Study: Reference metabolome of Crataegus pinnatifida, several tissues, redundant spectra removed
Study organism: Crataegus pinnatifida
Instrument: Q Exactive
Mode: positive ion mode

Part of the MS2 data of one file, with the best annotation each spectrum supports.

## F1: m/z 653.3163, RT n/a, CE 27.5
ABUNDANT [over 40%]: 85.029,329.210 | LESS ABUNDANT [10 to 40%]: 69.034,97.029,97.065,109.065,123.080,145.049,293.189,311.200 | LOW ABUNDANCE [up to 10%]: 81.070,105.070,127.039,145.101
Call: C33H49O13+; most likely C33H48O13 as [M+H]+. No structure assigned. Estimated probability 0.99.
Peak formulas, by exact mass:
69.034 C4H5O+
81.070 C6H9+
85.029 C4H5O2+
97.029 C5H5O2+
97.065 C6H9O+
105.070 C8H9+
109.065 C7H9O+
123.080 C8H11O+
127.039 C6H7O3+
145.049 C6H9O4+
145.101 C11H13+
311.200 C21H27O2+
329.210 C21H29O3+

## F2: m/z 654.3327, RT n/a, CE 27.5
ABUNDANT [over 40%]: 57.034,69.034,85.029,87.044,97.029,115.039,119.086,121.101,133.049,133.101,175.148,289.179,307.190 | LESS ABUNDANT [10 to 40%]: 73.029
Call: C29H52NO15+; most likely C29H48O15 as [M+NH4]+. No structure assigned. Estimated probability 0.90.
Peak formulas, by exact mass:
57.034 C3H5O+
69.034 C4H5O+
73.029 C3H5O2+
85.029 C4H5O2+
87.044 C4H7O2+
97.029 C5H5O2+
115.039 C5H7O3+
119.086 C9H11+
121.101 C9H13+
133.049 C5H9O4+
133.101 C10H13+
175.148 C13H19+
289.179 C18H25O3+
307.190 C18H27O4+

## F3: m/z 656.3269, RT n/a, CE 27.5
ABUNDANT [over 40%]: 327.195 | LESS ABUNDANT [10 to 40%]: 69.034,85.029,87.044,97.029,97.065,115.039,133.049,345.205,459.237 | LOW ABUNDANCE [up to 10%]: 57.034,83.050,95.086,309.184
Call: C32H50NO13+; most likely C32H46O13 as [M+NH4]+. No structure assigned. Estimated probability 0.99.
Peak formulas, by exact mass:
57.034 C3H5O+
69.034 C4H5O+
83.050 C5H7O+
85.029 C4H5O2+
87.044 C4H7O2+
95.086 C7H11+
97.029 C5H5O2+
97.065 C6H9O+
115.039 C5H7O3+
133.049 C5H9O4+
327.195 C21H27O3+
345.205 C21H29O4+
459.237 C26H35O7+

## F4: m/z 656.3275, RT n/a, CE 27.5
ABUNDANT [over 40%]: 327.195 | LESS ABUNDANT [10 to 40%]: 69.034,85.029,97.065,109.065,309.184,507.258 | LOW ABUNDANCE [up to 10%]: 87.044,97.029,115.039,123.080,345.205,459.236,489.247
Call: C32H50NO13+; most likely C32H46O13 as [M+NH4]+. No structure assigned. Estimated probability 0.99.
Peak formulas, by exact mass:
69.034 C4H5O+
85.029 C4H5O2+
87.044 C4H7O2+
97.029 C5H5O2+
97.065 C6H9O+
109.065 C7H9O+
115.039 C5H7O3+
123.080 C8H11O+
309.184 C21H25O2+
327.195 C21H27O3+
345.205 C21H29O4+
507.258 C27H39O9+

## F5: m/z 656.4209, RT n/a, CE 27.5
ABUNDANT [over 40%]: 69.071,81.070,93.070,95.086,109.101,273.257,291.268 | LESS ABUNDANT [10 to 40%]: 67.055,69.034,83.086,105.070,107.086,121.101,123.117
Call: C31H62NO13+; most likely C31H58O13 as [M+NH4]+. No structure assigned. Estimated probability 0.95.
Peak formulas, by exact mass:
67.055 C5H7+
69.034 C4H5O+
69.071 C5H9+
81.070 C6H9+
83.086 C6H11+
93.070 C7H9+
95.086 C7H11+
105.070 C8H9+
107.086 C8H11+
109.101 C8H13+
121.101 C9H13+
123.117 C9H15+
273.257 C20H33+
291.268 C20H35O+
